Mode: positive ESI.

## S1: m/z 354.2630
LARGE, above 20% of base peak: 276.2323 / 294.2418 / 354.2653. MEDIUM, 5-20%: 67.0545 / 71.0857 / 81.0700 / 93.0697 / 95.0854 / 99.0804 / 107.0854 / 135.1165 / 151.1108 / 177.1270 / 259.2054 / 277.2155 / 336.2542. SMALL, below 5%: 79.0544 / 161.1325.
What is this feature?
Composition C20H36NO4+; not identified further. Elutes at 335 s.
Peak assignments: m/z 67.0545 C5H7+; m/z 71.0857 C5H11+; m/z 79.0544 C6H7+; m/z 81.0700 C6H9+; m/z 93.0697 C7H9+; m/z 95.0854 C7H11+; m/z 99.0804 C6H11O+; m/z 107.0854 C8H11+; m/z 135.1165 C10H15+; m/z 151.1108 C10H15O+; m/z 161.1325 C12H17+; m/z 177.1270 C12H17O+; m/z 259.2054 C18H27O+; m/z 276.2323 C18H30NO+; m/z 277.2155 C18H29O2+; m/z 294.2418 C18H32NO2+; m/z 336.2542 C20H34NO3+; m/z 354.2653 precursor

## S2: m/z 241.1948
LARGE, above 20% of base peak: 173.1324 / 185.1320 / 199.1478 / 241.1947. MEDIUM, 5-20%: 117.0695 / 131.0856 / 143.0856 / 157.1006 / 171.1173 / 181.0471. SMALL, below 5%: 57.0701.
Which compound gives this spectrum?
Composition C18H25+; not identified further. Elutes at 336 s.
Peak assignments: m/z 57.0701 C4H9+; m/z 117.0695 C9H9+; m/z 131.0856 C10H11+; m/z 143.0856 C11H11+; m/z 157.1006 C12H13+; m/z 171.1173 C13H15+; m/z 173.1324 C13H17+; m/z 185.1320 C14H17+; m/z 199.1478 C15H19+; m/z 241.1947 precursor

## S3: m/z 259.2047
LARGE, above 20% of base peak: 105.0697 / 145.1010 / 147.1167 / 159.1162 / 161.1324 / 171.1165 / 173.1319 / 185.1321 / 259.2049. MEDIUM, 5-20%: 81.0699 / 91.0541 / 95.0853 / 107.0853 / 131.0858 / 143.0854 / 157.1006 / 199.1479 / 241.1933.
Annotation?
Composition C18H27O+; not identified further. Likely class: Fatty Acyls. Elutes at 336 s.
Peak assignments: m/z 81.0699 C6H9+; m/z 91.0541 C7H7+; m/z 95.0853 C7H11+; m/z 105.0697 C8H9+; m/z 107.0853 C8H11+; m/z 131.0858 C10H11+; m/z 143.0854 C11H11+; m/z 145.1010 C11H13+; m/z 147.1167 C11H15+; m/z 157.1006 C12H13+; m/z 159.1162 C12H15+; m/z 161.1324 C12H17+; m/z 171.1165 C13H15+; m/z 173.1319 C13H17+; m/z 185.1321 C14H17+; m/z 199.1479 C15H19+; m/z 259.2049 precursor

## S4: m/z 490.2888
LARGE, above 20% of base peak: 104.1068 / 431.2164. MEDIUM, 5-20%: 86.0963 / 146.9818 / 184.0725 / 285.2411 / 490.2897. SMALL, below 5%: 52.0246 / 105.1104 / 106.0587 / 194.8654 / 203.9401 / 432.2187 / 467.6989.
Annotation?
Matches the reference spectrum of LPC 14:0: C22H46NO7P, ion [M+Na]+. (lysophosphatidylcholine). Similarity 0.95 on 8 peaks. Elutes at 338 s.
Peak assignments: m/z 86.0963 C5H12N+; m/z 104.1068 C5H14NO+; m/z 146.9818 C2H5NaO4P+; m/z 285.2411 C17H33O3+; m/z 431.2164 C19H37NaO7P+; m/z 490.2897 precursor

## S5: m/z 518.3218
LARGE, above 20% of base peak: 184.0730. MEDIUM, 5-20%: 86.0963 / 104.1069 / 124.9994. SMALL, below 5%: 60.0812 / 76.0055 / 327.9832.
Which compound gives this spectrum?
Fragments are those of a lysophosphatidylcholine. Mass fits LPC 18:3, C26H48NO7P, as [M+H]+. Elutes at 338 s.
Peak assignments: m/z 86.0963 C5H12N+; m/z 104.1069 C5H14NO+; m/z 124.9994 C2H6O4P+; m/z 184.0730 C5H15NO4P+

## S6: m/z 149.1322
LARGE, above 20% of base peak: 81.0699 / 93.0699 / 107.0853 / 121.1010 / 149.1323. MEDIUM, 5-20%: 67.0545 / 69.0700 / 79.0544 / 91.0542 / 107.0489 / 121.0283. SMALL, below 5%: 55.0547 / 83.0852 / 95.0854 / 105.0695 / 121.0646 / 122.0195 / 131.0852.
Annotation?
Composition C11H17+; not identified further. Elutes at 338 s.
Peak assignments: m/z 67.0545 C5H7+; m/z 69.0700 C5H9+; m/z 79.0544 C6H7+; m/z 81.0699 C6H9+; m/z 83.0852 C6H11+; m/z 91.0542 C7H7+; m/z 93.0699 C7H9+; m/z 95.0854 C7H11+; m/z 107.0853 C8H11+; m/z 121.1010 C9H13+; m/z 149.1323 precursor

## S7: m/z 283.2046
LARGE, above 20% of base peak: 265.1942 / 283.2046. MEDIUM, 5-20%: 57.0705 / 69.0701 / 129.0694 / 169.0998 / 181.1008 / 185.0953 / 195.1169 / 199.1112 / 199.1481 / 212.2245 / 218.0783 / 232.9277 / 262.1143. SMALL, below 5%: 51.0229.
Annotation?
Composition C20H27O+; not identified further. Elutes at 340 s.
Peak assignments: m/z 51.0229 C4H3+; m/z 57.0705 C4H9+; m/z 69.0701 C5H9+; m/z 129.0694 C10H9+; m/z 181.1008 C14H13+; m/z 185.0953 C13H13O+; m/z 195.1169 C15H15+; m/z 199.1112 C14H15O+; m/z 199.1481 C15H19+; m/z 265.1942 C20H25+; m/z 283.2046 precursor

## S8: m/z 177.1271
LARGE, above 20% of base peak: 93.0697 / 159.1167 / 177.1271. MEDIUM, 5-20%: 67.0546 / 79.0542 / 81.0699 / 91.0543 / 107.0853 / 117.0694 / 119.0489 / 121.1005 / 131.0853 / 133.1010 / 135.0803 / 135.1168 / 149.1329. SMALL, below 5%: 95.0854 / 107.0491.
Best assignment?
Composition C12H17O+; not identified further. Elutes at 344 s.
Peak assignments: m/z 67.0546 C5H7+; m/z 79.0542 C6H7+; m/z 81.0699 C6H9+; m/z 91.0543 C7H7+; m/z 93.0697 C7H9+; m/z 95.0854 C7H11+; m/z 107.0491 C7H7O+; m/z 107.0853 C8H11+; m/z 117.0694 C9H9+; m/z 119.0489 C8H7O+; m/z 121.1005 C9H13+; m/z 131.0853 C10H11+; m/z 133.1010 C10H13+; m/z 135.0803 C9H11O+; m/z 135.1168 C10H15+; m/z 149.1329 C11H17+; m/z 159.1167 C12H15+; m/z 177.1271 precursor

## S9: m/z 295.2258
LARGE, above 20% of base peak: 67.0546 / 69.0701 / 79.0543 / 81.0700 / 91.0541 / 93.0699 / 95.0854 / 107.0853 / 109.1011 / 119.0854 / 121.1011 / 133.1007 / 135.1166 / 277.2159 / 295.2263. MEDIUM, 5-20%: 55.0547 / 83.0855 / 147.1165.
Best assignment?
Composition C18H31O3+; not identified further. Elutes at 346 s.
Peak assignments: m/z 55.0547 C4H7+; m/z 67.0546 C5H7+; m/z 69.0701 C5H9+; m/z 79.0543 C6H7+; m/z 81.0700 C6H9+; m/z 83.0855 C6H11+; m/z 91.0541 C7H7+; m/z 93.0699 C7H9+; m/z 95.0854 C7H11+; m/z 107.0853 C8H11+; m/z 109.1011 C8H13+; m/z 119.0854 C9H11+; m/z 121.1011 C9H13+; m/z 133.1007 C10H13+; m/z 135.1166 C10H15+; m/z 147.1165 C11H15+; m/z 277.2159 C18H29O2+; m/z 295.2263 precursor

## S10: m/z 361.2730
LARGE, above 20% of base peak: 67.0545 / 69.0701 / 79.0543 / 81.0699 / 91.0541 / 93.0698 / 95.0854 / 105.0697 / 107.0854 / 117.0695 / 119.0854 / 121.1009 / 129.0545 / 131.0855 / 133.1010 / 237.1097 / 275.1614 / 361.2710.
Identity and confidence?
Composition C23H37O3+; not identified further. Elutes at 347 s.
Peak assignments: m/z 67.0545 C5H7+; m/z 69.0701 C5H9+; m/z 79.0543 C6H7+; m/z 81.0699 C6H9+; m/z 91.0541 C7H7+; m/z 93.0698 C7H9+; m/z 95.0854 C7H11+; m/z 105.0697 C8H9+; m/z 107.0854 C8H11+; m/z 117.0695 C9H9+; m/z 119.0854 C9H11+; m/z 121.1009 C9H13+; m/z 129.0545 C6H9O3+; m/z 131.0855 C10H11+; m/z 133.1010 C10H13+; m/z 361.2710 precursor

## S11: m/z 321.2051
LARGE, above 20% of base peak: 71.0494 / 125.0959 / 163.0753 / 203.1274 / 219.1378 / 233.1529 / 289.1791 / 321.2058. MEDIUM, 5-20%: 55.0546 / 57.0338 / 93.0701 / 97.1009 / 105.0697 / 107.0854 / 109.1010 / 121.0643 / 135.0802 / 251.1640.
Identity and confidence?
Composition C19H29O4+; not identified further. Possibly formed in the source. Elutes at 349 s.
Peak assignments: m/z 55.0546 C4H7+; m/z 57.0338 C3H5O+; m/z 71.0494 C4H7O+; m/z 93.0701 C7H9+; m/z 97.1009 C7H13+; m/z 105.0697 C8H9+; m/z 107.0854 C8H11+; m/z 109.1010 C8H13+; m/z 121.0643 C8H9O+; m/z 125.0959 C8H13O+; m/z 135.0802 C9H11O+; m/z 163.0753 C10H11O2+; m/z 203.1274 C10H19O4+; m/z 219.1378 C14H19O2+; m/z 233.1529 C15H21O2+; m/z 251.1640 C15H23O3+; m/z 289.1791 C18H25O3+; m/z 321.2058 precursor

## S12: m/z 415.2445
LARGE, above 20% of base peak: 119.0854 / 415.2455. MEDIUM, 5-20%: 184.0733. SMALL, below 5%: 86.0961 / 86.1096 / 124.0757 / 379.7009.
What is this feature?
Composition C23H36NaO5+; not identified further. Another ion of the same compound would help confirm this. Elutes at 349 s.
Peak assignments: m/z 119.0854 C9H11+; m/z 184.0733 C9H12O4+•; m/z 415.2455 precursor

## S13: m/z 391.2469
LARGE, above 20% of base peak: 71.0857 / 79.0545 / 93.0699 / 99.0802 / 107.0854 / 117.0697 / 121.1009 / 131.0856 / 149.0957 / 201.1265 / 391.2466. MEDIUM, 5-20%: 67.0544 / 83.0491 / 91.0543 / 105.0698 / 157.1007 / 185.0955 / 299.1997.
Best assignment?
Composition C23H35O5+; not identified further. Elutes at 349 s.
Peak assignments: m/z 67.0544 C5H7+; m/z 71.0857 C5H11+; m/z 79.0545 C6H7+; m/z 83.0491 C5H7O+; m/z 91.0543 C7H7+; m/z 93.0699 C7H9+; m/z 99.0802 C6H11O+; m/z 105.0698 C8H9+; m/z 107.0854 C8H11+; m/z 117.0697 C9H9+; m/z 121.1009 C9H13+; m/z 131.0856 C10H11+; m/z 149.0957 C10H13O+; m/z 157.1007 C12H13+; m/z 185.0955 C13H13O+; m/z 201.1265 C14H17O+; m/z 299.1997 C20H27O2+; m/z 391.2466 precursor

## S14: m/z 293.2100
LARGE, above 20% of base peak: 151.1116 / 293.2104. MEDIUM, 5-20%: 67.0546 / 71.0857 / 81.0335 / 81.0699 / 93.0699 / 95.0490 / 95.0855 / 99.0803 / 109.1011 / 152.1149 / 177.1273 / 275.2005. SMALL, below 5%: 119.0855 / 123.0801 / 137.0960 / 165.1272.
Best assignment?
Composition C18H29O3+; not identified further. Elutes at 349 s.
Peak assignments: m/z 67.0546 C5H7+; m/z 71.0857 C5H11+; m/z 81.0335 C5H5O+; m/z 81.0699 C6H9+; m/z 93.0699 C7H9+; m/z 95.0490 C6H7O+; m/z 95.0855 C7H11+; m/z 99.0803 C6H11O+; m/z 109.1011 C8H13+; m/z 119.0855 C9H11+; m/z 123.0801 C8H11O+; m/z 137.0960 C9H13O+; m/z 151.1116 C10H15O+; m/z 165.1272 C11H17O+; m/z 177.1273 C12H17O+; m/z 275.2005 C18H27O2+; m/z 293.2104 precursor

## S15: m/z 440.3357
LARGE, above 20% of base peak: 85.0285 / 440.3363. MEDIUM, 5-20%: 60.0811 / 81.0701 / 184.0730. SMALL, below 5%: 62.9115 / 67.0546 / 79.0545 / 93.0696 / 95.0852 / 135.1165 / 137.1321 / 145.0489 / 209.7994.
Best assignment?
Fragments are those of a acylcarnitine. Mass fits CAR 18:2;O, C25H45NO5, as [M+H]+. Elutes at 350 s.
Peak assignments: m/z 60.0811 C3H10N+; m/z 81.0701 C6H9+; m/z 85.0285 C4H5O2+; m/z 95.0852 C7H11+; m/z 135.1165 C10H15+; m/z 184.0730 C9H12O4+•; m/z 440.3363 precursor

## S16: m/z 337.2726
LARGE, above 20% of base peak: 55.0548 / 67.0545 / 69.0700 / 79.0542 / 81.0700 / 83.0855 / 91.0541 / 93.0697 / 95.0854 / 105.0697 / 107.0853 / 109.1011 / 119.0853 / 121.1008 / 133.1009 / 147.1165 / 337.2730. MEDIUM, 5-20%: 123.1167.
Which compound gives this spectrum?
Composition C21H37O3+; not identified further. Elutes at 351 s.
Peak assignments: m/z 55.0548 C4H7+; m/z 67.0545 C5H7+; m/z 69.0700 C5H9+; m/z 79.0542 C6H7+; m/z 81.0700 C6H9+; m/z 83.0855 C6H11+; m/z 91.0541 C7H7+; m/z 93.0697 C7H9+; m/z 95.0854 C7H11+; m/z 105.0697 C8H9+; m/z 107.0853 C8H11+; m/z 109.1011 C8H13+; m/z 119.0853 C9H11+; m/z 121.1008 C9H13+; m/z 123.1167 C9H15+; m/z 133.1009 C10H13+; m/z 147.1165 C11H15+; m/z 337.2730 precursor

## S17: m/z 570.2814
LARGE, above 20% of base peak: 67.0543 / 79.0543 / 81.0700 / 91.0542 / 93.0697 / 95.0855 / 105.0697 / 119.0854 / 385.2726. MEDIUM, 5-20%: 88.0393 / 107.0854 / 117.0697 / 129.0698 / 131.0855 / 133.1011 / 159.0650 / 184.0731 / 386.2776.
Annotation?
C28H44NO9P, [M+H]+: LPS 22:6 or an isomer (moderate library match). The chain is known only by its carbons and double bonds. (lysophosphatidylserine). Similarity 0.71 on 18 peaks. Elutes at 351 s.
Peak assignments: m/z 91.0542 C7H7+; m/z 93.0697 C7H9+; m/z 95.0855 C7H11+; m/z 105.0697 C8H9+; m/z 107.0854 C8H11+; m/z 117.0697 C9H9+; m/z 119.0854 C9H11+; m/z 129.0698 C10H9+; m/z 131.0855 C10H11+; m/z 133.1011 C10H13+; m/z 385.2726 C25H37O3+

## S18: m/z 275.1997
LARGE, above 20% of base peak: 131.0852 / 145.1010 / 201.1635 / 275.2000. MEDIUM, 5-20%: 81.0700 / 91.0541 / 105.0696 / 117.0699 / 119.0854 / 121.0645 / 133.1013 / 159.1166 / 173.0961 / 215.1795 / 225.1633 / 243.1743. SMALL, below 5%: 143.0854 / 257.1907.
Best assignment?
Composition C18H27O2+; not identified further. Elutes at 353 s.
Peak assignments: m/z 81.0700 C6H9+; m/z 91.0541 C7H7+; m/z 105.0696 C8H9+; m/z 117.0699 C9H9+; m/z 119.0854 C9H11+; m/z 121.0645 C8H9O+; m/z 131.0852 C10H11+; m/z 133.1013 C10H13+; m/z 143.0854 C11H11+; m/z 145.1010 C11H13+; m/z 159.1166 C12H15+; m/z 173.0961 C12H13O+; m/z 201.1635 C15H21+; m/z 215.1795 C16H23+; m/z 225.1633 C17H21+; m/z 243.1743 C17H23O+; m/z 257.1907 C18H25O+; m/z 275.2000 precursor

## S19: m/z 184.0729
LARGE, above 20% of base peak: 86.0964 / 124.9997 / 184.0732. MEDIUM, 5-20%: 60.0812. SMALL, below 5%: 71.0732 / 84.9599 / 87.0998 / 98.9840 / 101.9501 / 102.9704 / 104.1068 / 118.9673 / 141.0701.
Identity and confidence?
Composition C5H15NO4P+; not identified further. Possibly formed in the source. Elutes at 355 s.
Peak assignments: m/z 60.0812 C3H10N+; m/z 86.0964 C5H12N+; m/z 124.9997 C2H6O4P+; m/z 184.0732 precursor

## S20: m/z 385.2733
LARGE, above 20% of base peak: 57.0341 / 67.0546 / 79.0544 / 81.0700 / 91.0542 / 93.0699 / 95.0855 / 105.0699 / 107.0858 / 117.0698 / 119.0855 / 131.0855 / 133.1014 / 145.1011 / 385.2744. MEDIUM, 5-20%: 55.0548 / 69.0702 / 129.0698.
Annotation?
Composition C25H37O3+; not identified further. Elutes at 356 s.
Peak assignments: m/z 55.0548 C4H7+; m/z 57.0341 C3H5O+; m/z 67.0546 C5H7+; m/z 69.0702 C5H9+; m/z 79.0544 C6H7+; m/z 81.0700 C6H9+; m/z 91.0542 C7H7+; m/z 93.0699 C7H9+; m/z 95.0855 C7H11+; m/z 105.0699 C8H9+; m/z 107.0858 C8H11+; m/z 117.0698 C9H9+; m/z 119.0855 C9H11+; m/z 129.0698 C10H9+; m/z 131.0855 C10H11+; m/z 133.1014 C10H13+; m/z 145.1011 C11H13+; m/z 385.2744 precursor

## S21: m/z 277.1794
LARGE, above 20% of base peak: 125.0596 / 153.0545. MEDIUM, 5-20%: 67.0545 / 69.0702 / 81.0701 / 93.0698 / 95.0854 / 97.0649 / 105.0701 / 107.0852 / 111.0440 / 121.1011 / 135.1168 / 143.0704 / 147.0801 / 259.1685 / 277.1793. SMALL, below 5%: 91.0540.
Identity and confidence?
Composition C17H25O3+; not identified further. Elutes at 356 s.
Peak assignments: m/z 67.0545 C5H7+; m/z 69.0702 C5H9+; m/z 81.0701 C6H9+; m/z 91.0540 C7H7+; m/z 93.0698 C7H9+; m/z 95.0854 C7H11+; m/z 97.0649 C6H9O+; m/z 105.0701 C8H9+; m/z 107.0852 C8H11+; m/z 111.0440 C6H7O2+; m/z 121.1011 C9H13+; m/z 125.0596 C7H9O2+; m/z 135.1168 C10H15+; m/z 143.0704 C7H11O3+; m/z 147.0801 C10H11O+; m/z 153.0545 C8H9O3+; m/z 259.1685 C17H23O2+; m/z 277.1793 precursor

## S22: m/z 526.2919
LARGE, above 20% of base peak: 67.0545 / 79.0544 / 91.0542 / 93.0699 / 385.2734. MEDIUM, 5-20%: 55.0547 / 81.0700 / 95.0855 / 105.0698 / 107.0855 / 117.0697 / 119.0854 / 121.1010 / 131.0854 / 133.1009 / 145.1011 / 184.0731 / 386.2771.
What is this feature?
Composition C27H45NO7P+; not identified further. Likely class: Glycerophospholipids. Elutes at 356 s.
Peak assignments: m/z 55.0547 C4H7+; m/z 67.0545 C5H7+; m/z 79.0544 C6H7+; m/z 81.0700 C6H9+; m/z 91.0542 C7H7+; m/z 93.0699 C7H9+; m/z 95.0855 C7H11+; m/z 105.0698 C8H9+; m/z 107.0855 C8H11+; m/z 117.0697 C9H9+; m/z 119.0854 C9H11+; m/z 121.1010 C9H13+; m/z 131.0854 C10H11+; m/z 133.1009 C10H13+; m/z 145.1011 C11H13+; m/z 184.0731 C5H15NO4P+; m/z 385.2734 C25H37O3+

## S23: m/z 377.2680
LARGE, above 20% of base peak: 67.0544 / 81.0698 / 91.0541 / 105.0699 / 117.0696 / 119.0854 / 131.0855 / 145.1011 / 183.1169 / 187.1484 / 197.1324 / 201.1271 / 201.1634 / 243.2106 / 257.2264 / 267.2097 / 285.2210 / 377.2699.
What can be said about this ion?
Composition C23H37O4+; not identified further. Elutes at 356 s.
Peak assignments: m/z 67.0544 C5H7+; m/z 81.0698 C6H9+; m/z 91.0541 C7H7+; m/z 105.0699 C8H9+; m/z 117.0696 C9H9+; m/z 119.0854 C9H11+; m/z 131.0855 C10H11+; m/z 145.1011 C11H13+; m/z 183.1169 C14H15+; m/z 187.1484 C14H19+; m/z 197.1324 C15H17+; m/z 201.1271 C14H17O+; m/z 201.1634 C15H21+; m/z 243.2106 C18H27+; m/z 257.2264 C19H29+; m/z 267.2097 C20H27+; m/z 285.2210 C20H29O+; m/z 377.2699 precursor

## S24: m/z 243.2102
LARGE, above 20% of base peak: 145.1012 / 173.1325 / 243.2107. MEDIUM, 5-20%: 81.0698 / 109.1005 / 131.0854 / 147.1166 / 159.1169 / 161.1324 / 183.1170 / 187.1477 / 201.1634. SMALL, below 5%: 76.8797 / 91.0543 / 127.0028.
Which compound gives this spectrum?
Composition C18H27+; not identified further. Elutes at 357 s.
Peak assignments: m/z 81.0698 C6H9+; m/z 91.0543 C7H7+; m/z 109.1005 C8H13+; m/z 131.0854 C10H11+; m/z 145.1012 C11H13+; m/z 147.1166 C11H15+; m/z 159.1169 C12H15+; m/z 161.1324 C12H17+; m/z 173.1325 C13H17+; m/z 187.1477 C14H19+; m/z 201.1634 C15H21+; m/z 243.2107 precursor

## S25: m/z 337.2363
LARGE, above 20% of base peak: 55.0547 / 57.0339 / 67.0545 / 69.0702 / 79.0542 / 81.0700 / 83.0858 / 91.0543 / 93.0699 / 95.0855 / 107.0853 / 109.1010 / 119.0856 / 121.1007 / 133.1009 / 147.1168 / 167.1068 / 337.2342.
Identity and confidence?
Composition C20H33O4+; not identified further. Elutes at 358 s.
Peak assignments: m/z 55.0547 C4H7+; m/z 57.0339 C3H5O+; m/z 67.0545 C5H7+; m/z 69.0702 C5H9+; m/z 79.0542 C6H7+; m/z 81.0700 C6H9+; m/z 83.0858 C6H11+; m/z 91.0543 C7H7+; m/z 93.0699 C7H9+; m/z 95.0855 C7H11+; m/z 107.0853 C8H11+; m/z 109.1010 C8H13+; m/z 119.0856 C9H11+; m/z 121.1007 C9H13+; m/z 133.1009 C10H13+; m/z 147.1168 C11H15+; m/z 167.1068 C10H15O2+; m/z 337.2342 precursor

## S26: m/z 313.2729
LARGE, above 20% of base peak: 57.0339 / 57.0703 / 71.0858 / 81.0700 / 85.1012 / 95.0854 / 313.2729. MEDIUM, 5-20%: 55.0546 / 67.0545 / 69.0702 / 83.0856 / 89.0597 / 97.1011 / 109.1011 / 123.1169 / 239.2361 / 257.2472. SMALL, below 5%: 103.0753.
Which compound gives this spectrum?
Composition C19H37O3+; not identified further. Likely class: Glycerolipids. Elutes at 363 s.
Peak assignments: m/z 55.0546 C4H7+; m/z 57.0339 C3H5O+; m/z 57.0703 C4H9+; m/z 67.0545 C5H7+; m/z 69.0702 C5H9+; m/z 71.0858 C5H11+; m/z 81.0700 C6H9+; m/z 83.0856 C6H11+; m/z 85.1012 C6H13+; m/z 95.0854 C7H11+; m/z 97.1011 C7H13+; m/z 103.0753 C5H11O2+; m/z 109.1011 C8H13+; m/z 123.1169 C9H15+; m/z 239.2361 C16H31O+; m/z 257.2472 C16H33O2+; m/z 313.2729 precursor

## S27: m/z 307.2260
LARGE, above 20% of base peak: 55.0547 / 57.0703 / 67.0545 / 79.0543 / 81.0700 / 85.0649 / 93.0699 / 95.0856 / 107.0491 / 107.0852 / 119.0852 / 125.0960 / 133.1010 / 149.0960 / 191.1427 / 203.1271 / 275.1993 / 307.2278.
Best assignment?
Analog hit: FA 18:3;O2 | [M+H-H2O]+ | delta +14.0157 | +CH2. (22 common, 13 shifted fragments) Ion formula C19H31O3+. Reads as one more CH2 (methylated form or homolog). The formula is firmer than the structure. Elutes at 364 s.
Peak assignments: m/z 55.0547 C4H7+; m/z 67.0545 C5H7+; m/z 79.0543 C6H7+; m/z 81.0700 C6H9+; m/z 85.0649 C5H9O+; m/z 93.0699 C7H9+; m/z 95.0856 C7H11+; m/z 107.0491 C7H7O+; m/z 107.0852 C8H11+; m/z 119.0852 C9H11+; m/z 125.0960 C8H13O+; m/z 133.1010 C10H13+; m/z 149.0960 C10H13O+; m/z 191.1427 C13H19O+; m/z 275.1993 C18H27O2+; m/z 307.2278 precursor

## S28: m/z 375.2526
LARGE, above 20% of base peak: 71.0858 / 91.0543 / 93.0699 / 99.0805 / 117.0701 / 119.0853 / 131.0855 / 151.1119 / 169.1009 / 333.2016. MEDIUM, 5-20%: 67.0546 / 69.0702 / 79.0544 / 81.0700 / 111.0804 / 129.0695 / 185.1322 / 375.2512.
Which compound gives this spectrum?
Composition C23H35O4+; not identified further. Elutes at 366 s.
Peak assignments: m/z 67.0546 C5H7+; m/z 69.0702 C5H9+; m/z 71.0858 C5H11+; m/z 79.0544 C6H7+; m/z 81.0700 C6H9+; m/z 91.0543 C7H7+; m/z 93.0699 C7H9+; m/z 99.0805 C6H11O+; m/z 111.0804 C7H11O+; m/z 117.0701 C9H9+; m/z 119.0853 C9H11+; m/z 129.0695 C10H9+; m/z 131.0855 C10H11+; m/z 151.1119 C10H15O+; m/z 169.1009 C13H13+; m/z 185.1322 C14H17+; m/z 375.2512 precursor

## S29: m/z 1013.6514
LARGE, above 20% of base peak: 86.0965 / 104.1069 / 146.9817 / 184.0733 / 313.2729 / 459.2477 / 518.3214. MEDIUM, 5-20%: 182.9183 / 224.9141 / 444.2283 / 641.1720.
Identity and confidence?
Composition C48H100N2NaO14P2+; not identified further. Likely class: Glycerophospholipids. Elutes at 367 s.
Peak assignments: m/z 86.0965 C5H12N+; m/z 104.1069 C5H14NO+; m/z 146.9817 C2H5NaO4P+; m/z 518.3214 C24H50NNaO7P+

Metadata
Organism: Mus musculus
MS platform: Q Exactive
Preparation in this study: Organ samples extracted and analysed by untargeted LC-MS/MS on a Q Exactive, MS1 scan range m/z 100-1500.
Material: heart
Sex: female
Title: ABX 3D Mouse Plates 22-28
Repository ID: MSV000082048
